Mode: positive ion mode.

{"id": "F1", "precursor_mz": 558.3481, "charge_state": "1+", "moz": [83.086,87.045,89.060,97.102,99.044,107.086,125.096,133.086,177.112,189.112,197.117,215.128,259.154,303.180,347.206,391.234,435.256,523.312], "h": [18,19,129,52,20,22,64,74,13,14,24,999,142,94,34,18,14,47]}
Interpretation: C25H52NO12+; most likely C25H48O12 as [M+NH4]+. No structure assigned. Observed at 6.6 min.
Ranked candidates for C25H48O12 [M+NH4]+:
- 13% O=C(O)CCCCCCCC(=O)OCCOCCOCCOCCOCCOCCOCCOCCO (in silico)
- 9% O=C(CCCCCCCC(=O)OCCOCCOCCOCCO)OCCOCCOCCOCCO (in silico)
- 78% something else
Fragment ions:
- 523.312: C25H47O11+ (H2O + NH3 lost)
- 303.180: C15H27O6+
- 259.154: C13H23O5+
- 215.128: C11H19O4+
- 133.086: C6H13O3+
- 125.096: C8H13O+
- 97.102: C7H13+
- 89.060: C4H9O2+

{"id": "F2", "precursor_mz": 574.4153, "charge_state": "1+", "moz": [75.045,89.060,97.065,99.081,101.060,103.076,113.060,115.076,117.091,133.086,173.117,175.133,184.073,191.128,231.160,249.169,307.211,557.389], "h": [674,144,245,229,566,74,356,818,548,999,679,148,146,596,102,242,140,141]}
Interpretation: C27H60NO11+; most likely C27H56O11 as [M+NH4]+. No structure assigned. Observed at 7.0 min.
Fragment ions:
- 557.389: C27H57O11+ (NH3 lost)
- 307.211: C15H31O6+
- 231.160: C12H23O4+
- 191.128: C9H19O4+
- 184.073: C9H12O4+•
- 175.133: C9H19O3+
- 173.117: C9H17O3+
- 133.086: C6H13O3+
- 117.091: C6H13O2+
- 115.076: C6H11O2+
- 113.060: C6H9O2+
- 103.076: C5H11O2+
- 101.060: C5H9O2+
- 99.081: C6H11O+
- 97.065: C6H9O+
- 89.060: C4H9O2+
- 75.045: C3H7O2+

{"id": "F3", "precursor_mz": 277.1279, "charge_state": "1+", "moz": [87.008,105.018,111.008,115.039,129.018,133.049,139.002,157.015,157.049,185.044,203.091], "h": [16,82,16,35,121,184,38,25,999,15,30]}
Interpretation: Level 2: Triethyl citrate | C12H20O7 | [M+H]+ | CCOC(=O)CC(O)(CC(=O)OCC)C(=O)OCC. Observed at 7.0 min.
Fragment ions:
- 203.091: C9H15O5+ (C3H6O2 lost)
- 157.049: C7H9O4+
- 133.049: C5H9O4+
- 129.018: C5H5O4+
- 115.039: C5H7O3+
- 111.008: C5H3O3+
- 105.018: C3H5O4+
- 87.008: C3H3O3+

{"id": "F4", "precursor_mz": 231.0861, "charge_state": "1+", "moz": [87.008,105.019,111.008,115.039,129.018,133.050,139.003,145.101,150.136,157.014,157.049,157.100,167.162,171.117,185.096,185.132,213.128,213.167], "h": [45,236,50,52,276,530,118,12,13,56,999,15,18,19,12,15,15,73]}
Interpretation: C10H15O6+; most likely C10H14O6 as [M+H]+. No structure assigned. Observed at 6.8 min.
Ranked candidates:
- 7% 5-ethoxy-3-ethoxycarbonyl-3-hydroxy-5-oxopentanoic acid, CCOC(=O)CC(O)(CC(=O)O)C(=O)OCC as [M+H-H2O]+
- 6% CCOC(=O)CC(=O)CC(=O)C(=O)OCC as [M+H]+ (in silico)
- 5% CCOC(=O)CC(O)(CC(=O)OCC)C(=O)O as [M+H-H2O]+
- 82% something else
Fragment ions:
- 157.049: C7H9O4+ (C3H6O2 lost)
- 157.014: C6H5O5+ (C4H10O lost)
- 133.050: C5H9O4+ (C5H6O2 lost)
- 129.018: C5H5O4+
- 115.039: C5H7O3+
- 111.008: C5H3O3+
- 105.019: C3H5O4+
- 87.008: C3H3O3+

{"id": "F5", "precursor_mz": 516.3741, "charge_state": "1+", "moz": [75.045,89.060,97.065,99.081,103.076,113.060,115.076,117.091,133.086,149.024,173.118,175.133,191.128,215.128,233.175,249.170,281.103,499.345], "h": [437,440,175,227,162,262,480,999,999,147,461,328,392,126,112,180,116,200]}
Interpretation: C24H54NO10+; most likely C24H50O10 as [M+NH4]+. No structure assigned. Observed at 6.6 min.
Fragment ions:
- 249.170: C12H25O5+
- 233.175: C12H25O4+
- 215.128: C11H19O4+
- 191.128: C9H19O4+
- 175.133: C9H19O3+
- 173.118: C9H17O3+
- 149.024: C8H5O3+
- 133.086: C6H13O3+
- 117.091: C6H13O2+
- 115.076: C6H11O2+
- 113.060: C6H9O2+
- 103.076: C5H11O2+
- 99.081: C6H11O+
- 97.065: C6H9O+
- 89.060: C4H9O2+
- 75.045: C3H7O2+

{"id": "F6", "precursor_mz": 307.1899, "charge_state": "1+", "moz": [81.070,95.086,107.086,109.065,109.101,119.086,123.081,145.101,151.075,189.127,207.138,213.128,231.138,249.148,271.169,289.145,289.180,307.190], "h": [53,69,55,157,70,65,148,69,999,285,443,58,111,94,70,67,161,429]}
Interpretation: Ion formula C18H27O4+; adduct and structure open. Observed at 7.1 min.
Fragment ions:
- 307.190: C18H27O4+ precursor
- 289.180: C18H25O3+ (H2O lost)
- 271.169: C18H23O2+ (2 H2O lost)
- 249.148: C15H21O3+ (C3H6O lost)
- 231.138: C15H19O2+ (C3H8O2 lost)
- 213.128: C15H17O+ (C3H10O3 lost)
- 207.138: C13H19O2+
- 189.127: C13H17O+
- 151.075: C9H11O2+
- 145.101: C11H13+
- 123.081: C8H11O+
- 119.086: C9H11+
- 109.101: C8H13+
- 109.065: C7H9O+
- 107.086: C8H11+
- 95.086: C7H11+
- 81.070: C6H9+

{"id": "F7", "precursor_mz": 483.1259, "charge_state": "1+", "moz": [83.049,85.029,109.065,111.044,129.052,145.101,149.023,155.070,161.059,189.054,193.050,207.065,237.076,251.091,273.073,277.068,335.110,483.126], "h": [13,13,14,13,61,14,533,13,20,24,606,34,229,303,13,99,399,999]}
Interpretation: C23H24NaO10+; most likely C23H24O10 as [M+Na]+. No structure assigned. Class: Carboxylic acids and derivatives. Observed at 7.3 min.
Fragment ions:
- 483.126: C23H24NaO10+ precursor
- 335.110: C15H20NaO7+
- 277.068: C12H14NaO6+
- 251.091: C13H15O5+
- 237.076: C12H13O5+
- 207.065: C11H11O4+
- 193.050: C10H9O4+
- 189.054: C11H9O3+
- 149.023: C8H5O3+
- 129.052: C4H10NaO3+

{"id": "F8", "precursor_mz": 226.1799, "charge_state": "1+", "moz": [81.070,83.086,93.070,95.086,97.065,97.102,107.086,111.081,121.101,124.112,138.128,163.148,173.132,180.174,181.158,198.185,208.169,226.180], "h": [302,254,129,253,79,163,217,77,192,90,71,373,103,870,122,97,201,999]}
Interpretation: Ion formula C13H24NO2+; adduct and structure open. Observed at 7.3 min.
Ranked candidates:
- 9% 13-amino-13-oxotridecanoic acid, NC(=O)CCCCCCCCCCCC(=O)O as [M+H-H2O]+ (in silico)
- 3% azacyclotetradecane-2,14-dione, O=C1CCCCCCCCCCCC(=O)N1 as [M+H]+
- 3% 12-(methylamino)-12-oxododecanoic acid, CNC(=O)CCCCCCCCCCC(=O)O as [M+H-H2O]+
- 85% something else
Fragment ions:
- 226.180: C13H24NO2+ precursor
- 208.169: C13H22NO+ (H2O lost)
- 198.185: C12H24NO+ (CO lost)
- 181.158: C12H21O+ (CH3NO lost)
- 180.174: C12H22N+ (CH2O2 lost)
- 173.132: C13H17+ (2 H2O + NH3 lost)
- 163.148: C12H19+ (CH5NO2 lost)
- 138.128: C9H16N+ (C4H8O2 lost)
- 124.112: C8H14N+
- 121.101: C9H13+
- 111.081: C7H11O+
- 107.086: C8H11+
- 97.102: C7H13+
- 97.065: C6H9O+
- 95.086: C7H11+
- 93.070: C7H9+
- 83.086: C6H11+
- 81.070: C6H9+

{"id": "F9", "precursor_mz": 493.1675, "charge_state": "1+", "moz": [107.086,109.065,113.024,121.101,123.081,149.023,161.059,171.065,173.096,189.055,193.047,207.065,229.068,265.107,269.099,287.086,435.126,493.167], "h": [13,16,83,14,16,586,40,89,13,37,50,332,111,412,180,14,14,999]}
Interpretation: C22H30NaO11+; most likely C22H30O11 as [M+Na]+. No structure assigned. Observed at 7.1 min.
Fragment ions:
- 493.167: C22H30NaO11+ precursor
- 269.099: C11H18NaO6+
- 265.107: C14H17O5+
- 229.068: C8H14NaO6+
- 207.065: C11H11O4+
- 193.047: C8H10NaO4+
- 189.055: C11H9O3+
- 171.065: C8H11O4+
- 161.059: C10H9O2+
- 149.023: C8H5O3+
- 113.024: C5H5O3+

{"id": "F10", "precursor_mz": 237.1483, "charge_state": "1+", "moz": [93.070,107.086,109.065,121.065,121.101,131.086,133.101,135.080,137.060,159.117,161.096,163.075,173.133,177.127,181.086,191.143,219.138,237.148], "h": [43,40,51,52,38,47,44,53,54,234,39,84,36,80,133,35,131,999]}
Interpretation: C14H21O3+; most likely C14H20O3 as [M+H]+. No structure assigned. Observed at 6.6 min.
Fragment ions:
- 237.148: C14H21O3+ precursor
- 219.138: C14H19O2+ (H2O lost)
- 191.143: C13H19O+ (CH2O2 lost)
- 181.086: C10H13O3+ (C4H8 lost)
- 177.127: C12H17O+ (C2H4O2 lost)
- 173.133: C13H17+ (CH2O2 + H2O lost)
- 163.075: C10H11O2+ (C4H10O lost)
- 161.096: C11H13O+ (C3H8O2 lost)
- 159.117: C12H15+ (C2H6O3 lost)
- 137.060: C8H9O2+
- 135.080: C9H11O+
- 133.101: C10H13+
- 131.086: C10H11+
- 121.101: C9H13+
- 121.065: C8H9O+
- 109.065: C7H9O+
- 107.086: C8H11+
- 93.070: C7H9+

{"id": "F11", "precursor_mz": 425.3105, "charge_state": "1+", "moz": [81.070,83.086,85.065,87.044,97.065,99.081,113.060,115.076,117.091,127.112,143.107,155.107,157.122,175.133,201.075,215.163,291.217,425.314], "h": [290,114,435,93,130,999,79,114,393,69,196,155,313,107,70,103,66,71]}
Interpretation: C21H45O8+; most likely C21H44O8 as [M+H]+. No structure assigned. Observed at 7.2 min.
Fragment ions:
- 425.314: C21H45O8+ precursor
- 291.217: C15H31O5+
- 175.133: C9H19O3+
- 157.122: C9H17O2+
- 155.107: C9H15O2+
- 143.107: C8H15O2+
- 127.112: C8H15O+
- 117.091: C6H13O2+
- 115.076: C6H11O2+
- 113.060: C6H9O2+
- 99.081: C6H11O+
- 97.065: C6H9O+
- 87.044: C4H7O2+
- 85.065: C5H9O+
- 83.086: C6H11+
- 81.070: C6H9+

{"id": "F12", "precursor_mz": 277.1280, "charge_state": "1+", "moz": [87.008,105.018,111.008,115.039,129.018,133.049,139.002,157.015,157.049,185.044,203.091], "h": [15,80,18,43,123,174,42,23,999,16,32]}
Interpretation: C12H20O7, seen as [M+H]+. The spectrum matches Triethyl citrate, CCOC(=O)CC(O)(CC(=O)OCC)C(=O)OCC (MSI level 2). Observed at 6.7 min.
Fragment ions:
- 203.091: C9H15O5+ (C3H6O2 lost)
- 157.049: C7H9O4+
- 133.049: C5H9O4+
- 129.018: C5H5O4+
- 115.039: C5H7O3+
- 111.008: C5H3O3+
- 105.018: C3H5O4+
- 87.008: C3H3O3+

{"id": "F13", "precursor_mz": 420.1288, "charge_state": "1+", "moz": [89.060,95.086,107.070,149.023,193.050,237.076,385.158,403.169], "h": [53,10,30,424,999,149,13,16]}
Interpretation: Ion formula C20H22NO9+; adduct and structure open. Observed at 6.9 min.
Fragment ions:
- 237.076: C12H13O5+
- 193.050: C10H9O4+
- 149.023: C8H5O3+
- 89.060: C4H9O2+

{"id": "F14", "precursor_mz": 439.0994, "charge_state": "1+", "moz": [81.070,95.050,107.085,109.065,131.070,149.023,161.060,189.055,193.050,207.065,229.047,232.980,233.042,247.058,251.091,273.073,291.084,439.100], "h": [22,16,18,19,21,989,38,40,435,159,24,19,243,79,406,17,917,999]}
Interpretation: C21H20NaO9+; most likely C21H20O9 as [M+Na]+. No structure assigned. Observed at 7.2 min.
Fragment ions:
- 439.100: C21H20NaO9+ precursor
- 291.084: C13H16NaO6+
- 251.091: C13H15O5+
- 247.058: C11H12NaO5+
- 233.042: C10H10NaO5+
- 207.065: C11H11O4+
- 193.050: C10H9O4+
- 189.055: C11H9O3+
- 149.023: C8H5O3+

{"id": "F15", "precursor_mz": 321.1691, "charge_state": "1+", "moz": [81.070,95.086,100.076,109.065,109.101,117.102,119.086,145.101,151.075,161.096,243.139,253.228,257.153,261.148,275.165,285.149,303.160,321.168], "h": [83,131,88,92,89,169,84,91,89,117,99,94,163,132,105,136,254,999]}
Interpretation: Ion formula C18H25O5+; adduct and structure open. Observed at 6.6 min.
Fragment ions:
- 321.168: C18H25O5+ precursor
- 303.160: C18H23O4+ (H2O lost)
- 285.149: C18H21O3+ (2 H2O lost)
- 275.165: C17H23O3+ (CH2O2 lost)
- 261.148: C16H21O3+ (C2H4O2 lost)
- 243.139: C16H19O2+ (C2H6O3 lost)
- 161.096: C11H13O+
- 151.075: C9H11O2+
- 145.101: C11H13+
- 119.086: C9H11+
- 109.101: C8H13+
- 109.065: C7H9O+
- 95.086: C7H11+
- 81.070: C6H9+

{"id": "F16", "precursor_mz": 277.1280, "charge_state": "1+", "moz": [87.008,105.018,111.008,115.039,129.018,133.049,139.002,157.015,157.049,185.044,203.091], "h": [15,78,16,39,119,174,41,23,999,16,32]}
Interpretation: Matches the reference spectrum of Triethyl citrate. Formula C12H20O7, ion [M+H]+, structure CCOC(=O)CC(O)(CC(=O)OCC)C(=O)OCC. Observed at 6.8 min.
Fragment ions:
- 203.091: C9H15O5+ (C3H6O2 lost)
- 157.049: C7H9O4+
- 133.049: C5H9O4+
- 129.018: C5H5O4+
- 115.039: C5H7O3+
- 111.008: C5H3O3+
- 105.018: C3H5O4+
- 87.008: C3H3O3+

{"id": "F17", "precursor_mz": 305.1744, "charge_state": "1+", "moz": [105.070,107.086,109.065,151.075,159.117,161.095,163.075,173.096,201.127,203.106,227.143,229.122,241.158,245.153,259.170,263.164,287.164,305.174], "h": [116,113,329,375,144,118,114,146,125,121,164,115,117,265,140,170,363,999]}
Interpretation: Ion formula C18H25O4+; adduct and structure open. Observed at 7.4 min.
Fragment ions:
- 305.174: C18H25O4+ precursor
- 287.164: C18H23O3+ (H2O lost)
- 263.164: C16H23O3+ (C2H2O lost)
- 259.170: C17H23O2+ (CH2O2 lost)
- 229.122: C15H17O2+ (C3H8O2 lost)
- 201.127: C14H17O+
- 173.096: C12H13O+
- 163.075: C10H11O2+
- 161.095: C11H13O+
- 159.117: C12H15+
- 151.075: C9H11O2+
- 109.065: C7H9O+
- 107.086: C8H11+
- 105.070: C8H9+

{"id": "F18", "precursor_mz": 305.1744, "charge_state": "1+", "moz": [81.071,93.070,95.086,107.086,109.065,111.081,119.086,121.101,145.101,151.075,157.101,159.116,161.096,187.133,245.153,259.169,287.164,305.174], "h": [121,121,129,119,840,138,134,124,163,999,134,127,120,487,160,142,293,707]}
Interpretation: Ion formula C18H25O4+; adduct and structure open. Observed at 7.2 min.
Fragment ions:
- 305.174: C18H25O4+ precursor
- 287.164: C18H23O3+ (H2O lost)
- 187.133: C10H19O3+
- 161.096: C11H13O+
- 159.116: C12H15+
- 157.101: C12H13+
- 151.075: C9H11O2+
- 145.101: C11H13+
- 121.101: C9H13+
- 119.086: C9H11+
- 111.081: C7H11O+
- 109.065: C7H9O+
- 107.086: C8H11+
- 95.086: C7H11+
- 93.070: C7H9+
- 81.071: C6H9+

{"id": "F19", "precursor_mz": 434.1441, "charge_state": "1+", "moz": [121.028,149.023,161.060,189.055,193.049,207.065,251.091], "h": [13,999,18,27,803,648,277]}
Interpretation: C21H24NO9+; most likely C21H20O9 as [M+NH4]+. No structure assigned. Observed at 7.3 min.
Fragment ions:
- 251.091: C13H15O5+
- 207.065: C11H11O4+
- 193.049: C10H9O4+
- 149.023: C8H5O3+

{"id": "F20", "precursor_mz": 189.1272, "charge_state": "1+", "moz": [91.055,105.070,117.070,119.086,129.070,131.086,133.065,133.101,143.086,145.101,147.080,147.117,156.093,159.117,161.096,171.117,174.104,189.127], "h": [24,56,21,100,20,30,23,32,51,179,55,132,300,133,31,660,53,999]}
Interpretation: Ion formula C13H17O+; adduct and structure open. Observed at 7.1 min.
Fragment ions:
- 189.127: C13H17O+ precursor
- 171.117: C13H15+ (H2O lost)
- 161.096: C11H13O+ (C2H4 lost)
- 159.117: C12H15+ (CH2O lost)
- 156.093: C12H12+•
- 147.117: C11H15+ (C2H2O lost)
- 147.080: C10H11O+ (C3H6 lost)
- 145.101: C11H13+ (C2H4O lost)
- 143.086: C11H11+ (C2H6O lost)
- 133.101: C10H13+ (C3H4O lost)
- 131.086: C10H11+ (C3H6O lost)
- 119.086: C9H11+ (C4H6O lost)
- 105.070: C8H9+ (C5H8O lost)

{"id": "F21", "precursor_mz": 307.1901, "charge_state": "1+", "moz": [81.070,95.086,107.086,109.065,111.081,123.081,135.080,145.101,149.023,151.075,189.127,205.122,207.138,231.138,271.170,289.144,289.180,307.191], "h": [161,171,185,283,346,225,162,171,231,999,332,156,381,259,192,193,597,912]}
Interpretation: Ion formula C18H27O4+; adduct and structure open. Observed at 7.2 min.
Fragment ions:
- 307.191: C18H27O4+ precursor
- 289.180: C18H25O3+ (H2O lost)
- 271.170: C18H23O2+ (2 H2O lost)
- 231.138: C15H19O2+ (C3H8O2 lost)
- 207.138: C13H19O2+
- 205.122: C13H17O2+
- 189.127: C13H17O+
- 151.075: C9H11O2+
- 149.023: C8H5O3+
- 145.101: C11H13+
- 135.080: C9H11O+
- 123.081: C8H11O+
- 111.081: C7H11O+
- 109.065: C7H9O+
- 107.086: C8H11+
- 95.086: C7H11+
- 81.070: C6H9+

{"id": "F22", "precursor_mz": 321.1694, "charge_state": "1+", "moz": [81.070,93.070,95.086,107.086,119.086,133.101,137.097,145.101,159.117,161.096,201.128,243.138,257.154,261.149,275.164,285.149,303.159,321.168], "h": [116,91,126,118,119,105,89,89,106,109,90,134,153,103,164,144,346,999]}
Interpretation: Level 3: related to the [M+H-H2O]+ ion of artemisinin, CC1CCC2C(C)C(=O)OC3OC4(C)CCC1C32OO4, with +C3H4O (+56.0262 Da). That gives C18H25O5+. Treat the relationship as a lead only. Observed at 6.9 min.
Fragment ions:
- 321.168: C18H25O5+ precursor
- 303.159: C18H23O4+ (H2O lost)
- 285.149: C18H21O3+ (2 H2O lost)
- 275.164: C17H23O3+ (CH2O2 lost)
- 261.149: C16H21O3+ (C2H4O2 lost)
- 257.154: C17H21O2+ (CH2O2 + H2O lost)
- 243.138: C16H19O2+ (C2H6O3 lost)
- 201.128: C14H17O+
- 161.096: C11H13O+
- 159.117: C12H15+
- 145.101: C11H13+
- 137.097: C9H13O+
- 133.101: C10H13+
- 119.086: C9H11+
- 107.086: C8H11+
- 95.086: C7H11+
- 93.070: C7H9+
- 81.070: C6H9+

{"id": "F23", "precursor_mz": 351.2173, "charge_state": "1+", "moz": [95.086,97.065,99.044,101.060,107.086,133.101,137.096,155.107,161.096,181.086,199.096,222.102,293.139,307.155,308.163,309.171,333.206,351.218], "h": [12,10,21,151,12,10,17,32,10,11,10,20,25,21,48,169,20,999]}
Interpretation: Ion formula C20H31O5+; adduct and structure open. Observed at 7.1 min.
Fragment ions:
- 351.218: C20H31O5+ precursor
- 333.206: C20H29O4+ (H2O lost)
- 309.171: C17H25O5+ (C3H6 lost)
- 308.163: C17H24O5+•
- 307.155: C17H23O5+ (C3H8 lost)
- 293.139: C16H21O5+ (C4H10 lost)
- 199.096: C10H15O4+
- 181.086: C10H13O3+
- 161.096: C11H13O+
- 155.107: C9H15O2+
- 137.096: C9H13O+
- 133.101: C10H13+
- 107.086: C8H11+
- 101.060: C5H9O2+
- 99.044: C5H7O2+
- 97.065: C6H9O+
- 95.086: C7H11+

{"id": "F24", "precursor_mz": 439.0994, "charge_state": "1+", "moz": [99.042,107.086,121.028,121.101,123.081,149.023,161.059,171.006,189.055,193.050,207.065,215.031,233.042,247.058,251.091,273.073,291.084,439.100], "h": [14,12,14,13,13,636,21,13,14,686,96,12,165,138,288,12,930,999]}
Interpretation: C21H20NaO9+; most likely C21H20O9 as [M+Na]+. No structure assigned. Observed at 7.3 min.
Fragment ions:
- 439.100: C21H20NaO9+ precursor
- 291.084: C13H16NaO6+
- 251.091: C13H15O5+
- 247.058: C11H12NaO5+
- 233.042: C10H10NaO5+
- 207.065: C11H11O4+
- 193.050: C10H9O4+
- 149.023: C8H5O3+

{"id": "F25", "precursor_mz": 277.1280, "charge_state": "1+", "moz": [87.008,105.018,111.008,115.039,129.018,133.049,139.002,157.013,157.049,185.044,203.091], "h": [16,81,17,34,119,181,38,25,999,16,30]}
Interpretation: [M+H]+, C12H20O7, CCOC(=O)CC(O)(CC(=O)OCC)C(=O)OCC, Triethyl citrate [level 2]. Observed at 6.9 min.
Fragment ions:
- 203.091: C9H15O5+ (C3H6O2 lost)
- 157.049: C7H9O4+
- 133.049: C5H9O4+
- 129.018: C5H5O4+
- 115.039: C5H7O3+
- 111.008: C5H3O3+
- 105.018: C3H5O4+
- 87.008: C3H3O3+

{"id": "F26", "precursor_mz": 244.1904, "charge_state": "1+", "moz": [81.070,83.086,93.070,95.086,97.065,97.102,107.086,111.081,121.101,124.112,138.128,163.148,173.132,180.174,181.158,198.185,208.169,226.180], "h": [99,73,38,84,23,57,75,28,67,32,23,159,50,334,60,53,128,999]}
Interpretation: C13H26NO3+; most likely C13H25NO3 as [M+H]+. No structure assigned. Observed at 7.2 min.
Ranked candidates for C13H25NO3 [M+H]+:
- 21% 13-amino-13-oxotridecanoic acid, NC(=O)CCCCCCCCCCCC(=O)O (in silico)
- 79% something else
Fragment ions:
- 226.180: C13H24NO2+ (H2O lost)
- 208.169: C13H22NO+ (2 H2O lost)
- 198.185: C12H24NO+ (CH2O2 lost)
- 181.158: C12H21O+ (CH5NO2 lost)
- 180.174: C12H22N+ (CH2O2 + H2O lost)
- 173.132: C13H17+ (H9NO3 lost)
- 163.148: C12H19+ (CH7NO3 lost)
- 121.101: C9H13+
- 107.086: C8H11+
- 97.102: C7H13+
- 95.086: C7H11+
- 83.086: C6H11+
- 81.070: C6H9+

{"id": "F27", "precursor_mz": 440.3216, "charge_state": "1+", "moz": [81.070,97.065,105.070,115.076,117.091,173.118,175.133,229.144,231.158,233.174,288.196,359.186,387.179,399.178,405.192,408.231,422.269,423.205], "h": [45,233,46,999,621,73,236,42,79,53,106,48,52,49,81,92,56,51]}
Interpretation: C21H46NO8+; most likely C21H42O8 as [M+NH4]+. No structure assigned. Class: Organooxygen compounds. Observed at 7.2 min.
Fragment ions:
- 229.144: C12H21O4+
- 175.133: C9H19O3+
- 173.118: C9H17O3+
- 117.091: C6H13O2+
- 115.076: C6H11O2+
- 105.070: C8H9+
- 97.065: C6H9O+
- 81.070: C6H9+

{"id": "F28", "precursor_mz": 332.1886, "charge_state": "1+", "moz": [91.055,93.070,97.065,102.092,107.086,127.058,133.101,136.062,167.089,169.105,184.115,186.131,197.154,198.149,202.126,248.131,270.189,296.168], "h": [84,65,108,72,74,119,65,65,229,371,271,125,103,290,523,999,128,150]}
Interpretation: C16H30NO4S+; most likely C16H29NO4S as [M+H]+. No structure assigned. Observed at 6.8 min.
Fragment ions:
- 296.168: C16H26NO2S+ (2 H2O lost)
- 270.189: C15H28NOS+ (CH2O3 lost)
- 248.131: C11H22NO3S+ (C5H8O lost)
- 202.126: C10H20NOS+
- 198.149: C11H20NO2+
- 197.154: C12H21O2+
- 186.131: C10H20NS+
- 184.115: C10H18NS+
- 169.105: C10H17S+
- 167.089: C10H15S+
- 133.101: C10H13+
- 127.058: C7H11S+
- 107.086: C8H11+
- 102.092: C5H12NO+
- 97.065: C6H9O+
- 93.070: C7H9+
- 91.055: C7H7+

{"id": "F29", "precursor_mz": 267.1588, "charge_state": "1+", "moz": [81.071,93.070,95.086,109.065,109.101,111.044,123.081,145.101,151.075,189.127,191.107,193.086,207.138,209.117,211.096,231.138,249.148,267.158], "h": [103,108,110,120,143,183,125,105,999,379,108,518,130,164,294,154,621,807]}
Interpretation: Ion formula C15H23O4+; adduct and structure open. Observed at 6.8 min.
Fragment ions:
- 267.158: C15H23O4+ precursor
- 249.148: C15H21O3+ (H2O lost)
- 231.138: C15H19O2+ (2 H2O lost)
- 211.096: C11H15O4+ (C4H8 lost)
- 209.117: C12H17O3+ (C3H6O lost)
- 207.138: C13H19O2+ (C2H4O2 lost)
- 193.086: C11H13O3+ (C4H10O lost)
- 191.107: C12H15O2+ (C3H8O2 lost)
- 189.127: C13H17O+ (C2H6O3 lost)
- 151.075: C9H11O2+
- 145.101: C11H13+
- 123.081: C8H11O+
- 111.044: C6H7O2+
- 109.101: C8H13+
- 109.065: C7H9O+
- 95.086: C7H11+
- 93.070: C7H9+
- 81.071: C6H9+

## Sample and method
Source given for the study: environmental samples
Instrument: Q Exactive
Preparation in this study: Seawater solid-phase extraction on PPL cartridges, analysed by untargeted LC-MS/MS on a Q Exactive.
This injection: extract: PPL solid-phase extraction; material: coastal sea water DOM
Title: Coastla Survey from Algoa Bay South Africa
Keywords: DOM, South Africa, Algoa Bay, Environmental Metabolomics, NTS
